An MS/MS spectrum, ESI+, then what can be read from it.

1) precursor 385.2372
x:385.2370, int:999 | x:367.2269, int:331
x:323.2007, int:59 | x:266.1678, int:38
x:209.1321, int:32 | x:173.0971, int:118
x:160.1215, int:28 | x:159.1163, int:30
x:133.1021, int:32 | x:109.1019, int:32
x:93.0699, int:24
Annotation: The ion is C24H33O4+. Confidence 0.98. RT 292 s.
Ranked candidates for C24H32O4 [M+H]+: 6% CC(=O)C1(CC(=O)O)CCC2C3C=C(C)C4=CC(=O)CCC4(C)C3CCC21C; 5% CC12CCC(=O)C=C1C=CC1C2CCC2(C)C1C1CCC1C2(O)CCC(=O)O; 5% CC12C(=CC(=O)C3CC31)C=CC1C2CCC2(C)C1CCC2(O)C1(C)OCCO1; 5% CC(CCC(=O)O)C1CCC2C3C=CC4=CC(=O)CCC4(C)C3CC(=O)C12C; 79% none of these
Fragment ions: 93.0699 C7H9+; 109.1019 C8H13+; 133.1021 C10H13+; 159.1163 C12H15+; 209.1321 C16H17+ loss of C8H16O4; 323.2007 C22H27O2+ loss of C2H6O2; 367.2269 C24H31O3+ loss of H2O; 385.2370 precursor

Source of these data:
Organism: Rattus
Instrument: Q Exactive
Preparation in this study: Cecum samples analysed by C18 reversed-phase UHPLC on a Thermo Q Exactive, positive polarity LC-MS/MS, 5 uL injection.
Material: cecum
Method: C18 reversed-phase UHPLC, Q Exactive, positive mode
Dataset: SEED - Rat Cecum
